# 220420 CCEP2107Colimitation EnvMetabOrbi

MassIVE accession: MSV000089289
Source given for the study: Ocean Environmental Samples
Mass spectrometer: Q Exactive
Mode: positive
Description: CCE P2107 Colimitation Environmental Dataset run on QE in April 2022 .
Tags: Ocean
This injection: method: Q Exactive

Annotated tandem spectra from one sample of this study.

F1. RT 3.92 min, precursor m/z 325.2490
325.2493: 77.4% "precursor"
308.1509: 10.3%
308.1136: 6.6%
307.1622: 4.5%
307.1272: 8.0%
293.1463: 6.8%
290.1415: 4.1%
290.1035: 2.9%
289.1476: 2.9%
280.1540: 4.4%
279.1330: 3.1%
275.1384: 3.6%
262.1432: 3.1%
262.1077: 3.4%
257.1862: 23.6% "C13H25N2O3+ (loss of C5H8)"
251.1333: 3.2%
199.1808: 14.6% "C11H23N2O+"
161.0962: 2.6%
157.0862: 2.9%
149.0958: 2.9%
145.1014: 2.6%
143.1180: 3.8%
138.0915: 4.5% "C8H12NO+"
138.0556: 2.7%
131.1181: 96.0% "C6H15N2O+"
127.0755: 25.2% "C7H11O2+"
124.0759: 5.6% "C7H10NO+"
114.0915: 100.0% "C6H12NO+"
112.0762: 2.6%
109.0650: 10.3% "C7H9O+"
107.0859: 3.0%
103.0391: 10.7% "C4H7O3+"
89.0598: 4.2%
87.0442: 4.9% "C4H7O2+"
85.0649: 11.6% "C5H9O+"
81.0701: 7.9% "C6H9+"
Result: Ion formula C18H33N2O3+; adduct and structure open.

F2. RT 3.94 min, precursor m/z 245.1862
245.1869: 10.1% "precursor"
227.1184: 2.2%
213.1595: 1.4%
199.1249: 1.2%
185.1645: 4.8% "C10H21N2O+ (loss of C2H4O2)"
146.1177: 100.0% "C7H16NO2+ (loss of C5H9NO)"
130.0418: 1.5%
125.0966: 1.4%
121.1012: 1.1%
107.0857: 1.2%
86.0966: 41.6% "C5H12N+"
83.0493: 1.1%
Result: C12H25N2O3+; most likely C12H24N2O3 as [M+H]+. No structure assigned. Likely class: Carboxylic acids and derivatives.
Possible structures for C12H24N2O3 [M+H]+ (probability): COC(=O)C(CC(C)C)NC(=O)C(N)C(C)C, p=12% | something else, p=88%

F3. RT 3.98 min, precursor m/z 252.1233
252.1233: 100.0% "precursor"
235.1165: 10.7%
234.1485: 7.2%
234.1127: 21.9% "C13H16NO3+ (loss of H2O)"
220.0966: 4.2% "C12H14NO3+ (loss of CH4O)"
216.1017: 2.7% "C13H14NO2+ (loss of 2 H2O)"
210.1492: 21.1%
207.1220: 3.3%
206.1176: 5.0% "C12H16NO2+ (loss of CH2O2)"
192.1018: 10.4% "C11H14NO2+ (loss of C2H4O2)"
190.1302: 2.2%
188.1064: 3.1% "C12H14NO+ (loss of CH2O2 + H2O)"
179.1262: 3.0%
178.0863: 1.7% "C10H12NO2+ (loss of C3H6O2)"
174.0912: 3.0% "C11H12NO+ (loss of C2H6O3)"
166.1592: 6.5%
164.1435: 5.3% "C11H18N+ (loss of C2O4)"
164.1068: 1.8% "C10H14NO+ (loss of C3H4O3)"
150.0913: 2.3% "C9H12NO+"
147.0801: 2.0% "C10H11O+"
136.0758: 3.7% "C8H10NO+"
132.0810: 5.7% "C9H10N+"
124.0759: 24.1% "C7H10NO+"
121.1013: 1.7%
111.0442: 6.8% "C6H7O2+"
108.0808: 3.1% "C7H10N+"
107.0859: 1.8% "C8H11+"
106.0407: 8.3% "C7H6O+•"
105.0371: 15.4%
95.0856: 1.9% "C7H11+"
93.0702: 2.5% "C7H9+"
89.0600: 2.4% "C4H9O2+"
87.0443: 1.7% "C4H7O2+"
84.0810: 3.7% "C5H10N+"
83.0494: 3.4% "C5H7O+"
81.0702: 1.7% "C6H9+"
Result: Ion formula C13H18NO4+; adduct and structure open.

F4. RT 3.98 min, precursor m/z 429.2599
429.2630: 20.6% "precursor"
412.2851: 3.7%
411.2495: 100.0% "C21H35N2O6+ (loss of H2O)"
393.2390: 45.6% "C21H33N2O5+ (loss of 2 H2O)"
375.2285: 15.2% "C21H31N2O4+ (loss of 3 H2O)"
357.2168: 3.8%
202.1077: 6.2% "C9H16NO4+"
192.1385: 7.6% "C12H18NO+"
184.0972: 6.1% "C9H14NO3+"
175.1118: 6.6% "C12H15O+"
166.0865: 19.9% "C9H12NO2+"
164.1432: 3.5%
149.1327: 4.1% "C11H17+"
149.0600: 4.4% "C9H9O2+"
148.0757: 10.9% "C9H10NO+"
147.1171: 13.1% "C11H15+"
144.0656: 3.3%
142.0865: 2.9%
136.1121: 5.5% "C9H14N+"
124.0759: 11.2% "C7H10NO+"
123.0807: 3.3%
121.1012: 3.7%
121.0649: 5.4% "C8H9O+"
120.0809: 5.3% "C8H10N+"
119.0859: 4.9% "C9H11+"
107.0856: 4.6% "C8H11+"
107.0495: 4.2% "C7H7O+"
106.0654: 3.7%
105.0701: 5.8% "C8H9+"
95.0857: 3.3%
93.0700: 5.6% "C7H9+"
82.0654: 3.1%
81.0701: 3.1%
81.0337: 3.1%
80.0498: 2.8%
79.0546: 2.8%
Result: C21H37N2O7+; most likely C21H36N2O7 as [M+H]+. No structure assigned.

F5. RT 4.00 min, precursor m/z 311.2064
311.2055: 80.3% "precursor"
294.1303: 31.4%
293.1976: 11.6%
293.1492: 23.2%
279.1352: 8.4%
276.1255: 10.5%
275.1319: 7.6%
266.1377: 11.8%
265.1559: 7.5%
248.1280: 12.2%
234.1123: 5.9%
229.1217: 6.4%
215.1077: 6.1%
187.1329: 13.7%
187.1122: 6.1%
161.0964: 15.4% "C11H13O+"
159.1164: 5.6% "C12H15+"
151.0967: 19.1% "C6H15O4+"
145.1012: 6.3%
143.1068: 56.0% "C8H15O2+"
138.0915: 9.6%
133.0861: 70.4%
131.1069: 5.4% "C7H15O2+"
124.0758: 11.3%
123.0807: 5.2% "C8H11O+"
119.0856: 6.4% "C9H11+"
109.0652: 6.6% "C7H9O+"
107.0858: 6.4% "C8H11+"
107.0704: 10.6% "C4H11O3+"
99.0806: 97.3% "C6H11O+"
95.0493: 5.5% "C6H7O+"
89.0598: 100.0% "C4H9O2+"
87.0442: 33.8% "C4H7O2+"
83.0858: 8.8% "C6H11+"
81.0701: 43.8% "C6H9+"
79.0546: 5.9% "C6H7+"
Result: C14H31O7+; most likely C14H30O7 as [M+H]+. No structure assigned.

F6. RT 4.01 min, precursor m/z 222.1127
222.1127: 100.0% "precursor"
207.1122: 1.7%
205.0857: 4.1% "C12H13O3+ (loss of NH3)"
204.1382: 4.2%
204.1017: 6.2% "C12H14NO2+ (loss of H2O)"
204.0651: 1.0%
195.0882: 1.0%
194.1178: 71.9% "C11H16NO2+ (loss of CO)"
190.1222: 1.5%
190.0868: 1.7%
178.0855: 1.6%
177.0904: 3.6% "C11H13O2+ (loss of CH3NO)"
176.1070: 7.3% "C11H14NO+ (loss of CH2O2)"
163.0869: 0.9%
162.1278: 0.8%
162.0905: 1.5%
159.0807: 0.9%
158.0966: 1.8%
152.0707: 0.8%
149.0966: 1.8%
148.1120: 2.8%
148.0757: 3.5% "C9H10NO+ (loss of C3H6O2)"
134.0600: 2.5%
131.0856: 1.3%
121.1011: 0.9%
119.0857: 0.9%
107.0858: 1.6%
106.0654: 1.0%
105.0701: 1.1%
Result: Ion formula C12H16NO3+; adduct and structure open.

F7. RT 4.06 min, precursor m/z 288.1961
288.1959: 100.0% "precursor"
271.1168: 1.7%
270.1856: 0.9%
270.1510: 0.7%
253.1432: 2.5%
253.1069: 3.0%
252.1963: 0.7%
235.1329: 1.8%
235.0975: 1.4%
225.1130: 1.1%
217.1216: 0.8%
212.1441: 1.3% "C15H18N+ (loss of C3H8O2)"
209.1174: 0.9%
207.1020: 1.1%
193.0864: 0.8%
189.1269: 0.9%
189.0907: 0.7%
179.1056: 0.8%
177.0912: 0.7%
175.1119: 0.7%
165.0909: 1.1%
161.0965: 0.9%
158.0961: 0.8%
153.0914: 0.8%
150.1279: 27.5% "C10H16N+"
149.0965: 0.7%
135.0808: 0.8%
133.1012: 0.7%
123.0808: 0.9%
109.0651: 0.9%
107.0856: 0.9%
105.0698: 0.8%
97.0650: 0.8%
96.0807: 1.0%
95.0857: 1.5% "C7H11+"
93.0699: 0.8%
Result: Ion formula C18H26NO2+; adduct and structure open.

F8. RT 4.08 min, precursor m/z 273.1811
256.1545: 100.0% "C13H22NO4+ (loss of NH3)"
255.1134: 4.9%
255.0773: 3.0%
242.1389: 3.0%
241.1545: 4.7% "C12H21N2O3+ (loss of CH4O)"
238.1144: 2.3%
228.1597: 36.4% "C12H22NO3+ (loss of CH3NO)"
224.1284: 86.7% "C12H18NO3+ (loss of CH7NO)"
213.1599: 7.5% "C11H21N2O2+ (loss of C2H4O2)"
206.1178: 54.9% "C12H16NO2+ (loss of CH9NO2)"
181.0857: 2.3%
180.1385: 8.8% "C11H18NO+ (loss of C2H7NO3)"
178.1228: 14.9% "C11H16NO+ (loss of C2H9NO3)"
178.0868: 2.2%
163.0755: 2.4%
146.1177: 13.6% "C7H16NO2+"
135.0806: 2.7%
129.0911: 41.8% "C7H13O2+"
128.0707: 17.0% "C6H10NO2+"
123.0808: 2.2%
114.0915: 89.9% "C6H12NO+"
114.0553: 2.2%
111.0443: 8.6% "C6H7O2+"
109.0649: 2.1%
107.0857: 2.2%
101.0598: 2.1%
100.0758: 9.6% "C5H10NO+"
97.0649: 4.7% "C6H9O+"
96.0809: 50.4% "C6H10N+"
95.0858: 2.2%
95.0492: 2.5%
93.0700: 2.2%
85.0649: 2.2%
83.0495: 2.9%
81.0701: 2.3%
79.0545: 2.7%
Result: Ion formula C13H25N2O4+; adduct and structure open. Likely class: Fatty Acyls.

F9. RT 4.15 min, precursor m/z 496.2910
496.2896: 3.8% "precursor"
478.2808: 100.0% "C26H40NO7+ (loss of H2O)"
461.1855: 2.0%
460.2700: 30.4% "C26H38NO6+ (loss of 2 H2O)"
442.2596: 2.8%
321.1713: 1.7%
303.1599: 1.6%
269.1545: 1.7%
237.1121: 12.4% "C13H17O4+"
226.1431: 2.5%
219.1018: 5.6% "C13H15O3+"
191.1068: 1.7%
175.1122: 1.8%
173.0957: 3.0%
166.1228: 3.6%
161.0964: 1.9%
159.0808: 4.6% "C11H11O+"
147.0803: 1.7%
140.1074: 2.2%
138.0915: 11.6% "C8H12NO+"
137.0600: 2.7%
135.0805: 1.9%
124.0756: 2.8%
121.0652: 2.2%
114.0915: 15.6% "C6H12NO+"
113.0596: 1.7%
112.0759: 2.0%
109.0649: 3.6%
107.0856: 1.8%
100.0758: 1.6%
95.0493: 4.2% "C6H7O+"
93.0699: 3.7%
85.0649: 3.5%
84.0810: 2.0%
83.0493: 1.7%
81.0702: 3.0%
Result: Ion formula C26H42NO8+; adduct and structure open.

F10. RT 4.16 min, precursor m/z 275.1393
275.1392: 100.0% "precursor"
258.1130: 5.7% "C15H16NO3+ (loss of NH3)"
257.1285: 17.3% "C15H17N2O2+ (loss of H2O)"
257.0925: 8.1%
247.1454: 8.4%
243.1134: 17.5% "C14H15N2O2+ (loss of CH4O)"
242.1059: 3.7%
233.1291: 3.9% "C13H17N2O2+ (loss of C2H2O)"
232.1336: 9.2% "C14H18NO2+ (loss of HNCO)"
231.1130: 13.6% "C13H15N2O2+ (loss of C2H4O)"
230.1178: 38.7% "C14H16NO2+ (loss of CH3NO)"
229.1009: 4.2%
212.1078: 3.7% "C14H14NO+ (loss of CH5NO2)"
204.1386: 14.0% "C13H18NO+ (loss of C2HNO2)"
202.1231: 8.9% "C13H16NO+ (loss of C2H3NO2)"
190.1228: 7.4% "C12H16NO+ (loss of C3H3NO2)"
188.1071: 13.6% "C12H14NO+ (loss of C3H5NO2)"
187.1111: 6.4% "C13H15O+ (loss of C2H4N2O2)"
169.1225: 11.7%
165.0911: 5.7% "C10H13O2+"
161.0959: 7.3% "C11H13O+"
159.1170: 6.7% "C12H15+"
147.1163: 3.3% "C11H15+"
145.1013: 3.8%
139.0756: 5.2% "C8H11O2+"
137.0599: 3.7% "C8H9O2+"
136.0758: 6.5% "C8H10NO+"
133.1013: 4.5%
123.1170: 7.6% "C9H15+"
122.0601: 16.2% "C7H8NO+"
119.0856: 4.4% "C9H11+"
107.0856: 4.2% "C8H11+"
95.0856: 3.5% "C7H11+"
95.0491: 3.3% "C6H7O+"
94.0653: 3.4% "C6H8N+"
93.0701: 5.4% "C7H9+"
Result: Ion formula C15H19N2O3+; adduct and structure open.

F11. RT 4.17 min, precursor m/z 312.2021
295.1524: 7.4%
295.1155: 9.6%
294.2040: 3.7%
294.1324: 2.3%
280.1899: 1.5%
277.1630: 9.5%
277.1405: 7.6%
277.1047: 6.2%
259.1334: 4.2%
259.0958: 1.9%
249.1117: 3.2%
231.1384: 4.3%
231.1023: 2.9%
217.1228: 2.5%
213.1282: 1.5%
212.1280: 4.6% "C11H18NO3+"
203.1063: 1.9%
187.1119: 2.1%
177.1129: 2.4%
171.1168: 1.6%
161.0960: 1.6%
145.1007: 1.5%
145.0861: 3.8%
133.0861: 7.1%
127.0755: 100.0% "C7H11O2+"
119.0855: 1.8%
117.0547: 2.9%
109.0648: 1.9%
107.0857: 1.7%
105.0702: 1.5%
103.0392: 3.4%
101.0599: 6.7% "C5H9O2+"
89.0598: 11.0% "C4H9O2+"
87.0442: 4.3% "C4H7O2+"
84.0811: 1.7%
83.0493: 2.5%
Result: C13H30NO7+; most likely C13H26O7 as [M+NH4]+. No structure assigned.

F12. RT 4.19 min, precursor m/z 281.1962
264.1241: 16.2%
263.1386: 21.2%
249.1246: 10.0%
246.1136: 5.2%
245.1184: 7.7%
245.0925: 7.1%
236.1284: 15.0%
235.1501: 5.1%
221.1174: 3.9%
218.1177: 5.6%
217.1216: 7.2%
203.1064: 12.4%
199.1118: 4.4%
177.0908: 4.0%
175.1119: 10.2%
171.1168: 4.0%
161.0964: 17.8%
157.1014: 5.6%
147.1171: 3.9%
147.1019: 13.3% "C7H15O3+"
147.0818: 3.9%
145.1016: 3.9%
135.0806: 5.6% "C9H11O+"
133.1013: 7.6%
124.0758: 9.8%
123.0809: 4.5% "C8H11O+"
121.1016: 3.8%
119.0856: 4.6% "C9H11+"
109.0650: 4.0% "C7H9O+"
107.0857: 4.4% "C8H11+"
105.0699: 5.9% "C8H9+"
91.0544: 4.6% "C7H7+"
89.0599: 100.0% "C4H9O2+"
87.0442: 5.3% "C4H7O2+"
85.0650: 4.5% "C5H9O+"
81.0702: 4.2% "C6H9+"
Result: C13H29O6+; most likely C13H28O6 as [M+H]+. No structure assigned.

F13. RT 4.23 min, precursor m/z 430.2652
430.2673: 1.5% "precursor"
413.2325: 1.1%
395.2284: 3.6%
395.1722: 1.6%
377.1596: 1.6%
283.1750: 1.2%
219.1232: 1.6%
177.1125: 3.9%
175.0968: 1.9%
161.0812: 1.1%
157.0863: 1.2%
133.0860: 10.7%
131.0704: 5.6% "C6H11O3+"
127.0755: 3.3%
117.0547: 10.1% "C5H9O3+"
113.0598: 100.0% "C6H9O2+"
103.0391: 4.8% "C4H7O3+"
99.0442: 1.2%
89.0598: 18.3% "C4H9O2+"
87.0442: 7.5% "C4H7O2+"
Result: C18H40NO10+; most likely C18H36O10 as [M+NH4]+. No structure assigned.

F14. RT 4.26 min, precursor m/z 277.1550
277.1551: 100.0% "precursor"
260.1283: 10.2% "C15H18NO3+ (loss of NH3)"
260.0920: 4.0%
259.1440: 59.9% "C15H19N2O2+ (loss of H2O)"
259.1079: 12.6%
245.1290: 11.3% "C14H17N2O2+ (loss of CH4O)"
245.0930: 6.4%
242.1186: 10.3% "C15H16NO2+ (loss of H2O + NH3)"
235.1092: 5.4%
232.1335: 31.6% "C14H18NO2+ (loss of CH3NO)"
232.0980: 5.3% "C13H14NO3+ (loss of C2H7N)"
231.1489: 5.2% "C14H19N2O+ (loss of CH2O2)"
231.1122: 4.7% "C13H15N2O2+ (loss of C2H6O)"
217.0986: 14.9%
214.1225: 5.7% "C14H16NO+ (loss of CH5NO2)"
204.1386: 4.8% "C13H18NO+ (loss of C2H3NO2)"
192.1257: 3.8%
190.1227: 4.8% "C12H16NO+ (loss of C3H5NO2)"
189.1263: 3.6%
188.1074: 4.2% "C12H14NO+ (loss of C3H7NO2)"
176.1071: 3.4% "C11H14NO+"
175.0871: 5.6% "C10H11N2O+"
171.1167: 3.9% "C13H15+"
163.0869: 10.2% "C9H11N2O+"
162.0915: 4.2% "C10H12NO+"
157.0763: 18.4% "C10H9N2+"
154.0863: 5.5% "C8H12NO2+"
145.1014: 3.6%
138.0915: 20.9% "C8H12NO+"
136.0759: 6.5% "C8H10NO+"
133.1014: 3.4%
131.0856: 3.4% "C10H11+"
124.0759: 5.9% "C7H10NO+"
122.0601: 31.3% "C7H8NO+"
110.0604: 4.4% "C6H8NO+"
94.0653: 5.3% "C6H8N+"
Result: Tentative composition C15H21N2O3+.

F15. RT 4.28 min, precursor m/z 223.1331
223.1326: 100.0% "precursor"
206.1177: 3.5%
205.1223: 39.9% "C13H17O2+ (loss of H2O)"
187.1118: 13.4% "C13H15O+ (loss of 2 H2O)"
178.1227: 3.7%
178.0500: 6.2%
177.1275: 22.7% "C12H17O+ (loss of CH2O2)"
167.0703: 2.6% "C9H11O3+ (loss of C4H8)"
165.0911: 3.6% "C10H13O2+ (loss of C3H6O)"
163.1119: 32.0% "C11H15O+ (loss of C2H4O2)"
161.1326: 3.8% "C12H17+ (loss of CH2O3)"
161.0962: 2.8% "C11H13O+ (loss of C2H6O2)"
159.1170: 19.8% "C12H15+ (loss of CH2O2 + H2O)"
148.0394: 11.4%
147.1170: 3.4% "C11H15+ (loss of C2H4O3)"
147.0807: 2.8% "C10H11O+ (loss of C3H8O2)"
145.1013: 14.7%
137.0962: 2.9% "C9H13O+ (loss of C4H6O2)"
135.1169: 28.9% "C10H15+ (loss of C3H4O3)"
135.0805: 3.2% "C9H11O+ (loss of C4H8O2)"
133.1012: 4.6%
132.0572: 3.1%
127.0755: 3.5% "C7H11O2+ (loss of C6H8O)"
123.0805: 2.7% "C8H11O+"
121.1012: 11.5%
119.0857: 6.1% "C9H11+"
115.0754: 5.4% "C6H11O2+"
109.0649: 58.6% "C7H9O+"
109.0286: 4.1% "C6H5O2+"
107.0856: 5.0% "C8H11+"
101.0235: 4.7% "C4H5O3+"
97.0649: 24.1% "C6H9O+"
95.0492: 8.7% "C6H7O+"
85.0285: 2.9% "C4H5O2+"
81.0701: 9.5% "C6H9+"
79.0544: 3.1% "C6H7+"
Result: Ion formula C13H19O3+; adduct and structure open.

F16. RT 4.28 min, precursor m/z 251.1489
234.1127: 6.5%
233.1186: 3.2%
233.0925: 2.1%
219.1138: 3.3%
219.0808: 1.6%
206.1178: 11.2%
205.1355: 1.5%
191.1055: 2.9%
190.1233: 1.7%
189.1275: 20.8%
189.0914: 1.5%
188.1070: 4.0%
187.1114: 1.7%
178.0865: 7.9%
173.0962: 2.3%
161.0962: 1.7%
160.1125: 1.8%
151.1120: 2.1%
147.0806: 12.1% "C10H11O+"
145.1014: 2.8%
135.0805: 1.8%
133.1010: 2.0%
131.0704: 13.3% "C6H11O3+"
124.0757: 2.7%
121.0648: 1.5%
119.0856: 3.4%
117.0910: 3.1%
117.0547: 100.0% "C5H9O3+"
109.1013: 24.1% "C8H13+"
109.0649: 2.0%
107.0857: 6.0% "C8H11+"
105.0699: 2.7%
95.0857: 1.6%
93.0700: 1.8%
91.0544: 2.0%
81.0702: 2.8%
Result: C11H23O6+; most likely C11H22O6 as [M+H]+. No structure assigned.

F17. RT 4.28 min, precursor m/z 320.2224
320.2224: 100.0% "precursor"
302.2120: 5.9% "C19H28NO2+ (loss of H2O)"
302.1401: 1.3%
278.2118: 18.8% "C17H28NO2+ (loss of C2H2O)"
261.1238: 1.9%
260.2012: 17.8% "C17H26NO+ (loss of C2H4O2)"
242.1907: 5.4% "C17H24N+ (loss of C2H6O3)"
164.1074: 1.4% "C10H14NO+"
162.0915: 3.8% "C10H12NO+"
154.1229: 1.3% "C9H16NO+"
152.1073: 2.8% "C9H14NO+"
147.1168: 1.3% "C11H15+"
145.1014: 2.5%
142.1228: 4.6% "C8H16NO+"
138.0915: 1.5% "C8H12NO+"
136.1122: 3.2% "C9H14N+"
134.0967: 1.3% "C9H12N+"
133.1013: 2.4%
131.0857: 1.8% "C10H11+"
123.0806: 1.5% "C8H11O+"
121.1014: 1.6%
119.0857: 2.6% "C9H11+"
110.0966: 8.7% "C7H12N+"
109.1012: 1.7% "C8H13+"
108.0809: 1.3% "C7H10N+"
107.0856: 3.4% "C8H11+"
105.0701: 2.8% "C8H9+"
102.0551: 1.6% "C4H8NO2+"
96.0809: 3.3% "C6H10N+"
95.0856: 3.0% "C7H11+"
94.0652: 1.6% "C6H8N+"
93.0700: 4.4% "C7H9+"
91.0544: 1.7% "C7H7+"
88.0395: 1.7% "C3H6NO2+"
81.0701: 3.1% "C6H9+"
79.0545: 2.1% "C6H7+"
Result: Ion formula C19H30NO3+; adduct and structure open.

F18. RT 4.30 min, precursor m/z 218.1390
218.1380: 1.2% "precursor"
201.1122: 12.0% "C10H17O4+ (loss of NH3)"
173.0713: 1.8%
155.1068: 100.0% "C9H15O2+ (loss of CH5NO2)"
143.0705: 3.9%
137.0964: 1.6%
123.0806: 1.7%
115.0755: 5.3% "C6H11O2+"
113.0962: 12.1% "C7H13O+"
97.0649: 26.2% "C6H9O+"
95.0856: 12.4% "C7H11+"
84.0810: 6.4%
81.0701: 1.7%
Result: Ion formula C10H20NO4+; adduct and structure open.
